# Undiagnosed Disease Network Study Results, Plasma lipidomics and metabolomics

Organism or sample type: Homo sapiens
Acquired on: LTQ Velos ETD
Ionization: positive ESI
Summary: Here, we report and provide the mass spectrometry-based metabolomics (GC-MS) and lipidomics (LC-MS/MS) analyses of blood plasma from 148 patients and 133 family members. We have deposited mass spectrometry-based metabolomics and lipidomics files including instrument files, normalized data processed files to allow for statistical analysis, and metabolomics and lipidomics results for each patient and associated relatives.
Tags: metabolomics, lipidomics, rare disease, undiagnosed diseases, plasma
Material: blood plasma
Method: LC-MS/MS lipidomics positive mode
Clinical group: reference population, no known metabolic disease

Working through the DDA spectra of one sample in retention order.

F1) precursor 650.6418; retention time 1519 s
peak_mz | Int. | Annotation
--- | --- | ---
149.9680 | 3 | 
252.2675 | 6 | C17H34N+
264.2677 | 100 | C18H34N+
271.9610 | 3 | 
282.2783 | 27 | C18H36NO+
300.2892 | 14 | C18H38NO2+
328.3222 | 4 | 
559.1906 | 3 | 
632.6287 | 4 | 
650.6422 | 19 | precursor
Annotation: ceramide; Cer 18:1;O2/24:0; C42H83NO3; [M+H]+.

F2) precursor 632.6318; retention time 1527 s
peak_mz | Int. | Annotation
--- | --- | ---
252.2685 | 13 | C17H34N+
264.2680 | 100 | C18H34N+
282.2787 | 20 | C18H36NO+
Annotation: Fragments are those of a ceramide. Mass fits Cer 18:1;O2/24:0, C42H83NO3, as [M+H-H2O]+.

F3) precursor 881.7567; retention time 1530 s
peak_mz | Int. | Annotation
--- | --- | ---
95.0851 | 13 | C7H11+
97.1008 | 6 | C7H13+
109.1009 | 11 | C8H13+
121.1009 | 12 | C9H13+
123.1166 | 6 | C9H15+
135.1166 | 13 | C10H15+
149.1323 | 8 | C11H17+
247.2416 | 7 | C18H31+
261.2209 | 18 | C18H29O+
265.2520 | 11 | C18H33O+
317.2469 | 9 | C21H33O2+
339.2885 | 26 | C21H39O3+
417.3716 | 6 | C28H49O2+
525.4659 | 30 | C36H61O2+
543.4766 | 31 | C36H63O3+
599.5027 | 100 | C39H67O4+
600.5073 | 7 | 
603.5338 | 10 | C39H71O4+
615.4955 | 7 | C39H67O5+
617.5117 | 13 | C39H69O5+
863.7461 | 8 | C57H99O5+
881.7565 | 75 | precursor
Annotation: Likely formula C57H100O6 ([M+H]+, ion C57H101O6+). Likely class: Glycerolipids.

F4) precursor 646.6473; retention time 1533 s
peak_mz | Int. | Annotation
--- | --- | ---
264.2683 | 18 | C18H34N+
266.2840 | 13 | C18H36N+
278.2838 | 100 | C19H36N+
282.2785 | 3 | 
296.2943 | 21 | C19H38NO+
Annotation: Ion formula C43H84NO2+; adduct and structure open. Likely class: Sphingolipids.

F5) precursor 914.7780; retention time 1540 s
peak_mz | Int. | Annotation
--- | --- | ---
93.0695 | 16 | C7H9+
95.0850 | 46 | C7H11+
107.0851 | 17 | C8H11+
109.1008 | 34 | C8H13+
121.1006 | 34 | C9H13+
123.1164 | 17 | C9H15+
133.1008 | 19 | C10H13+
135.1165 | 37 | C10H15+
147.1164 | 36 | C11H15+
149.1320 | 20 | C11H17+
161.1324 | 16 | C12H17+
163.1478 | 18 | C12H19+
184.0728 | 50 | 
261.2205 | 30 | C18H29O+
265.2520 | 23 | C18H33O+
279.2305 | 30 | C18H31O2+
599.5026 | 21 | C39H67O4+
601.5168 | 100 | C39H69O4+
615.4957 | 75 | C39H67O5+
617.5128 | 57 | C39H69O5+
896.7603 | 16 | 
914.7756 | 30 | precursor
Annotation: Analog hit: TG 53:4 | [M+NH4]+ | delta +27.9949 | +CO. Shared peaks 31, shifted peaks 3. Formula C57H100O7, [M+NH4]+. The formula is firmer than the structure.

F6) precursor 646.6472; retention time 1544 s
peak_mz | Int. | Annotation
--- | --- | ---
252.2683 | 12 | C17H34N+
264.2678 | 100 | C18H34N+
278.2838 | 7 | C19H36N+
282.2785 | 20 | C18H36NO+
292.2994 | 6 | C20H38N+
Annotation: Head-group and chain ions give ceramide: Cer 18:1;O2/25:0, C43H85NO3, [M+H-H2O]+.

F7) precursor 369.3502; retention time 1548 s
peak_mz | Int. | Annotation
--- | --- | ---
95.0851 | 4 | C7H11+
109.1008 | 6 | C8H13+
121.1009 | 3 | C9H13+
123.1166 | 4 | C9H15+
135.1166 | 9 | C10H15+
147.1167 | 12 | C11H15+
149.1322 | 6 | C11H17+
161.1323 | 13 | C12H17+
163.1479 | 4 | C12H19+
175.1478 | 7 | C13H19+
189.1635 | 5 | C14H21+
201.1634 | 3 | C15H21+
203.1791 | 4 | C15H23+
215.1791 | 5 | C16H23+
229.1947 | 3 | C17H25+
233.2258 | 4 | C17H29+
243.2102 | 6 | C18H27+
257.2259 | 5 | C19H29+
259.2416 | 5 | C19H31+
273.2571 | 3 | C20H33+
287.2728 | 4 | C21H35+
369.3509 | 100 | precursor
Annotation: Ion formula C27H45+; adduct and structure open. Likely class: Steroids and steroid derivatives.

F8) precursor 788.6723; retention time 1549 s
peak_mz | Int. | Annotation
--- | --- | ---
93.0694 | 4 | C7H9+
95.0851 | 15 | C7H11+
97.1007 | 4 | C7H13+
107.0851 | 5 | C8H11+
109.1008 | 10 | C8H13+
121.1009 | 9 | C9H13+
123.1166 | 7 | C9H15+
135.1166 | 13 | C10H15+
149.1323 | 5 | C11H17+
163.1481 | 4 | 
184.0730 | 100 | 
185.0767 | 8 | 
245.2261 | 4 | 
263.2364 | 11 | C18H31O+
265.2520 | 11 | C18H33O+
337.2730 | 9 | C21H37O3+
339.2878 | 4 | C21H39O3+
489.3929 | 47 | C31H53O4+
491.4085 | 50 | C31H55O4+
545.4548 | 11 | C35H61O4+
573.4862 | 5 | C37H65O4+
601.5173 | 77 | C39H69O4+
Annotation: Level 3: TG 46:4 | C49H86O6 | [M+NH4]+. Sum composition; the individual chains are not resolved.

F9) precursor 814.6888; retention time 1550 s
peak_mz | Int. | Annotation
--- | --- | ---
93.0695 | 8 | C7H9+
95.0851 | 17 | C7H11+
97.1008 | 5 | C7H13+
107.0852 | 7 | C8H11+
109.1009 | 13 | C8H13+
121.1010 | 14 | C9H13+
123.1165 | 9 | C9H15+
133.1009 | 6 | C10H13+
135.1166 | 9 | C10H15+
149.1324 | 5 | C11H17+
163.1479 | 9 | C12H19+
184.0730 | 100 | 
185.0767 | 10 | 
263.2365 | 10 | C18H31O+
337.2732 | 11 | C21H37O3+
517.4243 | 34 | C33H57O4+
519.4399 | 23 | C33H59O4+
543.4392 | 7 | C35H59O4+
547.4708 | 7 | C35H63O4+
573.4864 | 13 | C37H65O4+
597.4864 | 9 | C39H65O4+
599.5025 | 17 | C39H67O4+
Annotation: Lipid: TG 48:5 (C51H88O6, [M+NH4]+).

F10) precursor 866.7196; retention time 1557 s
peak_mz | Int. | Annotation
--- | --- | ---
93.0695 | 22 | C7H9+
95.0851 | 30 | C7H11+
105.0695 | 9 | C8H9+
107.0852 | 14 | C8H11+
109.1009 | 21 | C8H13+
119.0853 | 12 | C9H11+
121.1010 | 38 | C9H13+
123.1166 | 17 | C9H15+
133.1009 | 15 | C10H13+
135.1166 | 21 | C10H15+
147.1167 | 11 | C11H15+
149.1323 | 13 | C11H17+
161.1322 | 10 | C12H17+
215.1792 | 10 | C16H23+
263.2365 | 24 | C18H31O+
337.2733 | 13 | C21H37O3+
569.4553 | 100 | C37H61O4+
570.4589 | 19 | 
571.4713 | 26 | C37H63O4+
597.4871 | 11 | C39H65O4+
599.5025 | 57 | C39H67O4+
600.5062 | 13 | 
Annotation: Level 3: TG 52:7 | C55H92O6 | [M+NH4]+.

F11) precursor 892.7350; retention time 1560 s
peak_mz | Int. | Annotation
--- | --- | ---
91.0538 | 10 | C7H7+
93.0694 | 18 | C7H9+
95.0851 | 27 | C7H11+
105.0695 | 8 | C8H9+
107.0852 | 16 | C8H11+
109.1009 | 17 | C8H13+
119.0852 | 10 | C9H11+
121.1009 | 27 | C9H13+
123.1166 | 10 | C9H15+
133.1009 | 13 | C10H13+
135.1166 | 23 | C10H15+
147.1167 | 11 | C11H15+
149.1322 | 15 | C11H17+
159.1164 | 8 | C12H15+
161.1322 | 12 | C12H17+
173.1320 | 8 | C13H17+
261.2208 | 28 | C18H29O+
263.2364 | 11 | C18H31O+
595.4711 | 45 | C39H63O4+
596.4746 | 12 | 
597.4864 | 100 | C39H65O4+
598.4906 | 26 | 
Annotation: [M+NH4]+ of TG 54:8, C57H94O6 (rule-based lipid annotation). Sum composition; the individual chains are not resolved.

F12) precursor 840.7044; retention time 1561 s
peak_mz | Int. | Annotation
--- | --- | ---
91.0538 | 21 | C7H7+
93.0694 | 37 | C7H9+
95.0851 | 53 | C7H11+
107.0852 | 29 | C8H11+
109.1008 | 42 | C8H13+
119.0852 | 24 | C9H11+
121.1009 | 67 | C9H13+
123.1165 | 28 | C9H15+
133.1008 | 30 | C10H13+
135.1166 | 40 | C10H15+
147.1167 | 21 | C11H15+
149.1322 | 21 | C11H17+
161.1322 | 22 | C12H17+
261.2208 | 23 | C18H29O+
337.2731 | 41 | C21H37O3+
519.4402 | 34 | C33H59O4+
543.4395 | 47 | C35H59O4+
545.4550 | 90 | C35H61O4+
567.4398 | 64 | C37H59O4+
573.4861 | 100 | C37H65O4+
599.5027 | 45 | C39H67O4+
601.5179 | 22 | C39H69O4+
Annotation: Lipid: TG 50:6 (C53H90O6, [M+NH4]+). Sum composition; the individual chains are not resolved.

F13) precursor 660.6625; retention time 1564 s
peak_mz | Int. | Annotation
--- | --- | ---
252.2682 | 12 | C17H34N+
264.2679 | 100 | C18H34N+
280.2992 | 9 | C19H38N+
282.2785 | 20 | C18H36NO+
292.2993 | 76 | C20H38N+
310.3098 | 14 | C20H40NO+
Annotation: Cer 44:1;O2, C44H87NO3, [M+H-H2O]+; ceramide by its class-specific fragments.

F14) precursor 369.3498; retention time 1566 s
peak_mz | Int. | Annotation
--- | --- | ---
95.0850 | 8 | C7H11+
109.1008 | 9 | C8H13+
121.1008 | 4 | C9H13+
123.1165 | 5 | C9H15+
135.1165 | 14 | C10H15+
147.1166 | 17 | C11H15+
149.1321 | 8 | C11H17+
161.1321 | 17 | C12H17+
163.1478 | 5 | C12H19+
175.1477 | 9 | C13H19+
189.1633 | 6 | C14H21+
201.1633 | 4 | C15H21+
203.1789 | 5 | C15H23+
215.1790 | 7 | C16H23+
229.1945 | 4 | C17H25+
233.2257 | 5 | C17H29+
243.2099 | 7 | C18H27+
257.2258 | 6 | C19H29+
259.2415 | 7 | C19H31+
287.2726 | 4 | C21H35+
327.0775 | 5 | 
369.3507 | 100 | precursor
Annotation: Ion formula C27H45+; adduct and structure open. Likely class: Steroids and steroid derivatives.

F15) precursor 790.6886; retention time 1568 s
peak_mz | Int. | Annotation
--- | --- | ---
95.0851 | 21 | C7H11+
97.1008 | 5 | C7H13+
109.1008 | 13 | C8H13+
121.1010 | 10 | C9H13+
123.1166 | 8 | C9H15+
135.1166 | 9 | C10H15+
137.1323 | 7 | C10H17+
149.1322 | 6 | C11H17+
155.1427 | 10 | C10H19O+
163.1479 | 5 | C12H19+
183.1740 | 6 | C12H23O+
237.2209 | 7 | C16H29O+
245.2261 | 4 | C18H29+
263.2365 | 14 | C18H31O+
265.2520 | 9 | C18H33O+
491.4088 | 56 | C31H55O4+
493.4244 | 100 | C31H57O4+
519.4399 | 38 | C33H59O4+
545.4548 | 7 | C35H61O4+
547.4716 | 7 | C35H63O4+
573.4862 | 34 | C37H65O4+
601.5176 | 47 | C39H69O4+
Annotation: Level 3: TG 46:3 | C49H88O6 | [M+NH4]+.

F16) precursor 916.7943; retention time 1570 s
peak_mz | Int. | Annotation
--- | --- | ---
93.0692 | 34 | C7H9+
95.0850 | 56 | C7H11+
107.0850 | 28 | C8H11+
109.1007 | 39 | C8H13+
121.1008 | 55 | C9H13+
123.1163 | 22 | C9H15+
131.0851 | 22 | C10H11+
135.1165 | 38 | C10H15+
145.1006 | 22 | C11H13+
147.1163 | 27 | C11H15+
149.1324 | 21 | C11H17+
184.0728 | 31 | C9H12O4+•
265.2519 | 37 | C18H33O+
279.2308 | 29 | C18H31O2+
339.2892 | 26 | C21H39O3+
571.4717 | 29 | C37H63O4+
599.5044 | 21 | 
601.5165 | 38 | C39H69O4+
603.5323 | 100 | C39H71O4+
617.5131 | 87 | C39H69O5+
898.7831 | 43 | C57H104NO6+
916.8059 | 48 | 
Annotation: Formula only (level 4): ion C57H106NO7+; adduct uncertain.

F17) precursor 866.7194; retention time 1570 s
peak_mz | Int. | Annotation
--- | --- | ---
91.0537 | 25 | C7H7+
93.0693 | 32 | C7H9+
95.0850 | 57 | C7H11+
107.0851 | 28 | C8H11+
109.1007 | 41 | C8H13+
119.0851 | 29 | C9H11+
121.1008 | 56 | C9H13+
123.1165 | 29 | C9H15+
131.0853 | 23 | C10H11+
133.1008 | 34 | C10H13+
135.1165 | 41 | C10H15+
147.1165 | 21 | C11H15+
149.1322 | 24 | C11H17+
161.1321 | 24 | C12H17+
203.1788 | 20 | C15H23+
263.2362 | 30 | C18H31O+
337.2729 | 56 | C21H37O3+
545.4550 | 51 | C35H61O4+
547.4708 | 43 | C35H63O4+
569.4547 | 79 | C37H61O4+
571.4706 | 30 | C37H63O4+
599.5019 | 100 | C39H67O4+
Annotation: [M+NH4]+ of TG 52:7, C55H92O6 (rule-based lipid annotation). Sum composition; the individual chains are not resolved.

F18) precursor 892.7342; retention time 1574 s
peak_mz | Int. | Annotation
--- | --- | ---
91.0538 | 37 | C7H7+
93.0694 | 35 | C7H9+
95.0851 | 61 | C7H11+
105.0694 | 29 | C8H9+
107.0851 | 32 | C8H11+
109.1008 | 34 | C8H13+
119.0852 | 35 | C9H11+
121.1009 | 50 | C9H13+
123.1166 | 27 | C9H15+
131.0853 | 30 | C10H11+
133.1009 | 35 | C10H13+
135.1166 | 39 | C10H15+
145.1010 | 25 | C11H13+
147.1166 | 25 | C11H15+
161.1322 | 26 | C12H17+
201.1635 | 27 | C15H21+
311.2574 | 40 | C19H35O3+
337.2730 | 47 | C21H37O3+
571.4709 | 69 | C37H63O4+
573.4862 | 100 | C37H65O4+
595.4715 | 39 | C39H63O4+
597.4869 | 34 | C39H65O4+
Annotation: [M+NH4]+ of TG 54:8, C57H94O6 (rule-based lipid annotation). Only the total of carbons and double bonds is known.

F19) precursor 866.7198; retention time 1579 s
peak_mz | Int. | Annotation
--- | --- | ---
91.0538 | 41 | C7H7+
93.0694 | 37 | C7H9+
95.0851 | 65 | C7H11+
105.0695 | 31 | C8H9+
107.0852 | 37 | C8H11+
109.1009 | 49 | C8H13+
119.0852 | 42 | C9H11+
121.1009 | 64 | C9H13+
123.1166 | 34 | C9H15+
131.0853 | 32 | C10H11+
133.1009 | 48 | C10H13+
135.1166 | 46 | C10H15+
147.1167 | 31 | C11H15+
203.1791 | 46 | C15H23+
233.1897 | 36 | C16H25O+
337.2732 | 53 | C21H37O3+
339.2885 | 75 | C21H39O3+
521.4559 | 38 | C33H61O4+
545.4553 | 100 | C35H61O4+
547.4714 | 29 | C35H63O4+
569.4548 | 28 | C37H61O4+
599.5024 | 62 | C39H67O4+
Annotation: Level 3: TG 52:7 | C55H92O6 | [M+NH4]+.

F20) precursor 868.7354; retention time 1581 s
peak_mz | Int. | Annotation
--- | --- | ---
93.0694 | 20 | C7H9+
95.0851 | 44 | C7H11+
107.0851 | 19 | C8H11+
109.1008 | 34 | C8H13+
121.1009 | 37 | C9H13+
123.1165 | 24 | C9H15+
133.1009 | 18 | C10H13+
135.1165 | 33 | C10H15+
147.1166 | 15 | C11H15+
149.1322 | 22 | C11H17+
237.2208 | 19 | C16H29O+
261.2207 | 26 | C18H29O+
263.2365 | 24 | C18H31O+
571.4711 | 89 | C37H63O4+
572.4740 | 100 | 
573.4861 | 60 | C37H65O4+
574.4899 | 64 | 
597.4859 | 51 | C39H65O4+
598.4901 | 59 | 
599.5026 | 21 | C39H67O4+
600.5058 | 26 | 
851.7095 | 18 | C55H95O6+
Annotation: [M+NH4]+ of TG 52:6, C55H94O6 (rule-based lipid annotation). Sum composition; the individual chains are not resolved.

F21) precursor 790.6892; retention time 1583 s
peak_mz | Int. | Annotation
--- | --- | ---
95.0851 | 19 | C7H11+
97.1007 | 9 | C7H13+
109.1009 | 14 | C8H13+
121.1010 | 16 | C9H13+
123.1166 | 8 | C9H15+
135.1167 | 18 | C10H15+
149.1324 | 8 | C11H17+
163.1480 | 7 | C12H19+
184.0731 | 7 | 
247.2416 | 8 | C18H31+
265.2522 | 24 | C18H33O+
339.2886 | 15 | C21H39O3+
491.4089 | 100 | C31H55O4+
493.4247 | 17 | C31H57O4+
495.4402 | 10 | C31H59O4+
508.5081 | 20 | C33H66NO2+
517.4244 | 19 | C33H57O4+
519.4401 | 11 | C33H59O4+
547.4715 | 18 | C35H63O4+
549.4866 | 9 | C35H65O4+
575.5022 | 32 | C37H67O4+
603.5333 | 85 | C39H71O4+
Annotation: Ion formula C49H92NO6+; adduct and structure open. Likely class: Glycerolipids.

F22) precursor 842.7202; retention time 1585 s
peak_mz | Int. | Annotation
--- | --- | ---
93.0694 | 19 | C7H9+
95.0850 | 42 | C7H11+
107.0851 | 20 | C8H11+
109.1008 | 31 | C8H13+
121.1009 | 37 | C9H13+
123.1165 | 25 | C9H15+
133.1008 | 15 | C10H13+
135.1166 | 29 | C10H15+
149.1322 | 15 | C11H17+
163.1477 | 15 | C12H19+
263.2363 | 27 | C18H31O+
337.2731 | 39 | C21H37O3+
339.2882 | 13 | C21H39O3+
543.4398 | 21 | C35H59O4+
545.4550 | 100 | C35H61O4+
547.4712 | 69 | C35H63O4+
569.4555 | 16 | C37H61O4+
571.4703 | 24 | C37H63O4+
575.5016 | 26 | C37H67O4+
597.4864 | 30 | C39H65O4+
599.5020 | 51 | C39H67O4+
601.5177 | 37 | C39H69O4+
Annotation: Lipid: TG 50:5 (C53H92O6, [M+NH4]+). Sum composition; the individual chains are not resolved.

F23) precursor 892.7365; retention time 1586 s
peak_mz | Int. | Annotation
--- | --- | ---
91.0538 | 21 | C7H7+
93.0694 | 18 | C7H9+
95.0851 | 40 | C7H11+
107.0852 | 17 | C8H11+
109.1003 | 22 | C8H13+
119.0851 | 17 | C9H11+
121.1010 | 16 | C9H13+
131.0851 | 19 | C10H11+
133.1009 | 17 | C10H13+
135.1163 | 18 | C10H15+
263.2362 | 13 | C18H31O+
315.1935 | 24 | C20H27O3+
316.1938 | 15 | 
317.2079 | 91 | 
318.2108 | 41 | 
337.2742 | 19 | C21H37O3+
547.4711 | 100 | C35H63O4+
571.4713 | 20 | C37H63O4+
573.4847 | 14 | C37H65O4+
595.4681 | 24 | C39H63O4+
636.4628 | 14 | C40H62NO5+
647.4968 | 21 | 
Annotation: Level 3: TG 54:8 | C57H94O6 | [M+NH4]+. Sum composition; the individual chains are not resolved.

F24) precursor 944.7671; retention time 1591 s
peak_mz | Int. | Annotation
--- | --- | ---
91.0538 | 24 | C7H7+
93.0695 | 24 | C7H9+
95.0852 | 51 | C7H11+
105.0696 | 19 | C8H9+
107.0853 | 21 | C8H11+
109.1009 | 31 | C8H13+
119.0853 | 22 | C9H11+
121.1010 | 25 | C9H13+
123.1166 | 24 | C9H15+
131.0854 | 20 | C10H11+
133.1010 | 27 | C10H13+
135.1166 | 18 | C10H15+
145.1011 | 14 | C11H13+
147.1168 | 16 | C11H15+
161.1323 | 19 | C12H17+
175.1479 | 14 | C13H19+
263.2366 | 31 | C18H31O+
337.2733 | 22 | C21H37O3+
599.5030 | 100 | C39H67O4+
600.5068 | 42 | 
647.5024 | 50 | C43H67O4+
648.5070 | 24 | 
Annotation: triacylglycerol; TG 58:10; C61H98O6; [M+NH4]+. Only the total of carbons and double bonds is known.

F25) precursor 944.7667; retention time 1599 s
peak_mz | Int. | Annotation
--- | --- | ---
91.0537 | 87 | C7H7+
93.0694 | 60 | C7H9+
95.0850 | 86 | C7H11+
105.0694 | 71 | C8H9+
107.0851 | 53 | C8H11+
109.1008 | 59 | C8H13+
117.0695 | 59 | C9H9+
119.0851 | 96 | C9H11+
121.1008 | 72 | C9H13+
131.0853 | 71 | C10H11+
133.1008 | 85 | C10H13+
135.1165 | 52 | C10H15+
145.1009 | 49 | C11H13+
147.1165 | 44 | C11H15+
171.1165 | 41 | C13H15+
201.1634 | 43 | C15H21+
203.1789 | 100 | C15H23+
337.2729 | 85 | C21H37O3+
339.2882 | 93 | C21H39O3+
599.5024 | 70 | C39H67O4+
623.5020 | 95 | C41H67O4+
625.5174 | 44 | C41H69O4+
Annotation: [M+NH4]+ of TG 58:10, C61H98O6 (rule-based lipid annotation). Sum composition; the individual chains are not resolved.
